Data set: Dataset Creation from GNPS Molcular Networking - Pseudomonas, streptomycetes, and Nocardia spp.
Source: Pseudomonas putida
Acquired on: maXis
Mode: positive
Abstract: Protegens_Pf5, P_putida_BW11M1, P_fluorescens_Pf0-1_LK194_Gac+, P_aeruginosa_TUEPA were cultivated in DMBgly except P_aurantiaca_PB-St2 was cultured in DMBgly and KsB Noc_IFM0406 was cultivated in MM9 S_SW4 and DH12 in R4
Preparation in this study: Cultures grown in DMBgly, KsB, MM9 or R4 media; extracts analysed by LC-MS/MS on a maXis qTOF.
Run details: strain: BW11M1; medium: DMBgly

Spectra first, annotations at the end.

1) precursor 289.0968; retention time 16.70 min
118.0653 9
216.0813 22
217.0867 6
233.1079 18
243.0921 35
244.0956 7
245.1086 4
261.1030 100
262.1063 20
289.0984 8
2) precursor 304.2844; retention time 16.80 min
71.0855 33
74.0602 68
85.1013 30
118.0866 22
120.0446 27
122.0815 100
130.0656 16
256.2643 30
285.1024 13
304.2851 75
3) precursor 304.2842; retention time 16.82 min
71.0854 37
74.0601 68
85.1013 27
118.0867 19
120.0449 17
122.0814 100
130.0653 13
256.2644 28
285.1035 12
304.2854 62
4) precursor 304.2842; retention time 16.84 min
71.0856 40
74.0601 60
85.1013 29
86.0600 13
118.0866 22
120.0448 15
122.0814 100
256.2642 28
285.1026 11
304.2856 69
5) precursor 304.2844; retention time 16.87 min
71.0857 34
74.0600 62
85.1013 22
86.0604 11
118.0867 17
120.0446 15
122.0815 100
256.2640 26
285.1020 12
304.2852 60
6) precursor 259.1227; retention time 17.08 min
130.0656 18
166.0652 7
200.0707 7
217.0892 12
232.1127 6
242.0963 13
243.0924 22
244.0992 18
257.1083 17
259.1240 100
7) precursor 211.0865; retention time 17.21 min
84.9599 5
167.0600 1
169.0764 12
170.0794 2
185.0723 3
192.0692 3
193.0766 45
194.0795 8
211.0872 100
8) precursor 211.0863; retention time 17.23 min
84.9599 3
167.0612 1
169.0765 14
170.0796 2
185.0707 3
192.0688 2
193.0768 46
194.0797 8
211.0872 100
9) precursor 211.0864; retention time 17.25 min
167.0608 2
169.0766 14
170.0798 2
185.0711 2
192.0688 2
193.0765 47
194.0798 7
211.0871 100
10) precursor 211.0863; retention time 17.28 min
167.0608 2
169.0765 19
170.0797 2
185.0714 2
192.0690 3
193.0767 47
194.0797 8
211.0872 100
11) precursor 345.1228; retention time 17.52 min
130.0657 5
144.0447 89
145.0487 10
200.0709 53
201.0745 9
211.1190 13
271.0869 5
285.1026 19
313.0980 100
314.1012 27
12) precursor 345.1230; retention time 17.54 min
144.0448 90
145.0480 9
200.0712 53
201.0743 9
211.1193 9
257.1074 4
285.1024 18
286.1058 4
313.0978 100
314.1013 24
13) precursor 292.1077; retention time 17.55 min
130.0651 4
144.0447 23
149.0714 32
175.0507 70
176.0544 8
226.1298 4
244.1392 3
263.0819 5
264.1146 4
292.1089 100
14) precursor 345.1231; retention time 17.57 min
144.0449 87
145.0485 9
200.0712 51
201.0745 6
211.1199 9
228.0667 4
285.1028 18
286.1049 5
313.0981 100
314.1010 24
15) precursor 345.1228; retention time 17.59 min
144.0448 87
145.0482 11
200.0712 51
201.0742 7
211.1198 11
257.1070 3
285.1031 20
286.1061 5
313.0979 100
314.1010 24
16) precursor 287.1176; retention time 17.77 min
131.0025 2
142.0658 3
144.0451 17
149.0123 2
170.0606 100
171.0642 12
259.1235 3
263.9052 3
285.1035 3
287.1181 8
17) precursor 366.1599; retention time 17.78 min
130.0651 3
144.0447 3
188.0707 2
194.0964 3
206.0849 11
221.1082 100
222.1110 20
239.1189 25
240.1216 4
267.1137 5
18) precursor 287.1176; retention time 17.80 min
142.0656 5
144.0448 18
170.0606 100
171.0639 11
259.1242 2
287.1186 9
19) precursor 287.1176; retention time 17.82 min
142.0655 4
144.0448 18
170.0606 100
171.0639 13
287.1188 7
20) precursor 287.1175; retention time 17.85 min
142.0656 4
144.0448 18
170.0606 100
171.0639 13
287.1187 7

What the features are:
1 (289.0968): Likely formula C18H12N2O2 ([M+H]+, ion C18H13N2O2+). Class: Indoles and derivatives.
Assigned peaks: 118.0653 = C8H8N+ (loss of C10H5NO2); 216.0813 = C16H10N+ (loss of C2H3NO2); 233.1079 = C16H13N2+ (loss of C2O2); 243.0921 = C17H11N2+ (loss of CH2O2); 245.1086 = C17H13N2+ (loss of CO2); 261.1030 = C17H13N2O+ (loss of CO); 289.0984 = C18H13N2O2+ (precursor)
Structure candidates for C18H12N2O2 [M+H]+, most likely first: 0.11 2-(3-formyl-1H-indol-2-yl)-1H-indole-3-carbaldehyde, O=Cc1c(-c2[nH]c3ccccc3c2C=O)[nH]c2ccccc12; 0.08 O=CC(=C1C(=O)Nc2ccccc21)c1c[nH]c2ccccc12 (in silico); 0.04 1,2-Bis(1H-indol-3-yl)ethane-1,2-dione, O=C(C(=O)c1c[nH]c2ccccc12)c1c[nH]c2ccccc12; 0.77 none of these
2 (304.2844): Ion formula C17H38NO3+; adduct and structure open.
Assigned peaks: 71.0855 = C5H11+; 74.0602 = C3H8NO+; 85.1013 = C6H13+; 118.0866 = C5H12NO2+ (loss of C12H26O); 122.0815 = C4H12NO3+ (loss of C13H26); 256.2643 = C16H34NO+ (loss of CH4O2); 304.2851 = C17H38NO3+ (precursor)
Structure candidates for C17H37NO3 [M+H]+, most likely first: 0.43 N,N-bis(2-hydroxyethyl)tridecan-1-amine oxide, CCCCCCCCCCCCC[N+]([O-])(CCO)CCO; 0.57 none of these
3 (304.2842): Ion formula C17H38NO3+; adduct and structure open.
Assigned peaks: 71.0854 = C5H11+; 74.0601 = C3H8NO+; 85.1013 = C6H13+; 118.0867 = C5H12NO2+ (loss of C12H26O); 122.0814 = C4H12NO3+ (loss of C13H26); 256.2644 = C16H34NO+ (loss of CH4O2); 304.2854 = C17H38NO3+ (precursor)
4 (304.2842): Ion formula C17H38NO3+; adduct and structure open.
Assigned peaks: 71.0856 = C5H11+; 74.0601 = C3H8NO+; 85.1013 = C6H13+; 86.0600 = C4H8NO+; 118.0866 = C5H12NO2+ (loss of C12H26O); 122.0814 = C4H12NO3+ (loss of C13H26); 256.2642 = C16H34NO+ (loss of CH4O2); 304.2856 = C17H38NO3+ (precursor)
5 (304.2844): Ion formula C17H38NO3+; adduct and structure open.
Assigned peaks: 71.0857 = C5H11+; 74.0600 = C3H8NO+; 85.1013 = C6H13+; 86.0604 = C4H8NO+; 118.0867 = C5H12NO2+ (loss of C12H26O); 122.0815 = C4H12NO3+ (loss of C13H26); 256.2640 = C16H34NO+ (loss of CH4O2); 304.2852 = C17H38NO3+ (precursor)
6 (259.1227): Ion formula C18H15N2+; adduct and structure open.
Assigned peaks: 130.0656 = C9H8N+ (loss of C9H7N); 166.0652 = C12H8N+ (loss of C6H7N); 217.0892 = C16H11N+•; 232.1127 = C17H14N+ (loss of HCN); 242.0963 = C18H12N+ (loss of NH3); 243.0924 = C17H11N2+ (loss of CH4); 244.0992 = C17H12N2+•; 259.1240 = C18H15N2+ (precursor)
7 (211.0865): Likely formula C13H10N2O ([M+H]+, ion C13H11N2O+).
Assigned peaks: 169.0764 = C11H9N2+ (loss of C2H2O); 193.0766 = C13H9N2+ (loss of H2O); 211.0872 = C13H11N2O+ (precursor)
Structure candidates for C13H10N2O [M+H]+, most likely first: 0.30 1-acetyl beta carboline, CC(=O)c1nccc2c1[nH]c1ccccc12; 0.05 1-(3H-benzo[e]benzimidazol-2-yl)ethanone, CC(=O)c1nc2c(ccc3ccccc32)[nH]1; 0.65 none of these
8 (211.0863): Ion formula C13H11N2O+; adduct and structure open.
Assigned peaks: 169.0765 = C11H9N2+ (loss of C2H2O); 185.0707 = C11H9N2O+ (loss of C2H2); 193.0768 = C13H9N2+ (loss of H2O); 211.0872 = C13H11N2O+ (precursor)
9 (211.0864): Ion formula C13H11N2O+; adduct and structure open.
Assigned peaks: 169.0766 = C11H9N2+ (loss of C2H2O); 185.0711 = C11H9N2O+ (loss of C2H2); 193.0765 = C13H9N2+ (loss of H2O); 211.0871 = C13H11N2O+ (precursor)
10 (211.0863): Ion formula C13H11N2O+; adduct and structure open.
Assigned peaks: 167.0608 = C11H7N2+ (loss of C2H4O); 169.0765 = C11H9N2+ (loss of C2H2O); 185.0714 = C11H9N2O+ (loss of C2H2); 193.0767 = C13H9N2+ (loss of H2O); 211.0872 = C13H11N2O+ (precursor)
11 (345.1228): Likely formula C21H16N2O3 ([M+H]+, ion C21H17N2O3+). Class: Indoles and derivatives.
Assigned peaks: 130.0657 = C9H8N+; 144.0447 = C9H6NO+; 200.0709 = C12H10NO2+ (loss of C9H7NO); 271.0869 = C18H11N2O+ (loss of C3H6O2); 285.1026 = C19H13N2O+ (loss of C2H4O2); 313.0980 = C20H13N2O2+ (loss of CH4O)
12 (345.1230): Likely formula C21H16N2O3 ([M+H]+, ion C21H17N2O3+). Class: Indoles and derivatives.
Assigned peaks: 144.0448 = C9H6NO+; 200.0712 = C12H10NO2+ (loss of C9H7NO); 285.1024 = C19H13N2O+ (loss of C2H4O2); 313.0978 = C20H13N2O2+ (loss of CH4O)
13 (292.1077): Likely formula C17H13N3O2 ([M+H]+, ion C17H14N3O2+).
Assigned peaks: 130.0651 = C9H8N+ (loss of C8H6N2O2); 144.0447 = C9H6NO+ (loss of C8H8N2O); 149.0714 = C8H9N2O+ (loss of C9H5NO); 175.0507 = C9H7N2O2+ (loss of C8H7N); 263.0819 = C16H11N2O2+ (loss of CH3N); 264.1146 = C16H14N3O+ (loss of CO); 292.1089 = C17H14N3O2+ (precursor)
14 (345.1231): Likely formula C21H16N2O3 ([M+H]+, ion C21H17N2O3+).
Assigned peaks: 144.0449 = C9H6NO+; 200.0712 = C12H10NO2+ (loss of C9H7NO); 285.1028 = C19H13N2O+ (loss of C2H4O2); 313.0981 = C20H13N2O2+ (loss of CH4O)
15 (345.1228): Likely formula C21H16N2O3 ([M+H]+, ion C21H17N2O3+). Class: Indoles and derivatives.
Assigned peaks: 144.0448 = C9H6NO+; 200.0712 = C12H10NO2+ (loss of C9H7NO); 285.1031 = C19H13N2O+ (loss of C2H4O2); 313.0979 = C20H13N2O2+ (loss of CH4O)
16 (287.1176): Ion formula C19H15N2O+; adduct and structure open.
Assigned peaks: 144.0451 = C9H6NO+ (loss of C10H9N); 170.0606 = C11H8NO+ (loss of C8H7N); 287.1181 = C19H15N2O+ (precursor)
17 (366.1599): No annotation.
18 (287.1176): Ion formula C19H15N2O+; adduct and structure open.
Assigned peaks: 142.0656 = C10H8N+ (loss of C9H7NO); 144.0448 = C9H6NO+ (loss of C10H9N); 170.0606 = C11H8NO+ (loss of C8H7N); 287.1186 = C19H15N2O+ (precursor)
19 (287.1176): Ion formula C19H15N2O+; adduct and structure open.
Assigned peaks: 144.0448 = C9H6NO+ (loss of C10H9N); 170.0606 = C11H8NO+ (loss of C8H7N); 287.1188 = C19H15N2O+ (precursor)
20 (287.1175): Ion formula C19H15N2O+; adduct and structure open.
Assigned peaks: 144.0448 = C9H6NO+ (loss of C10H9N); 170.0606 = C11H8NO+ (loss of C8H7N); 287.1187 = C19H15N2O+ (precursor)
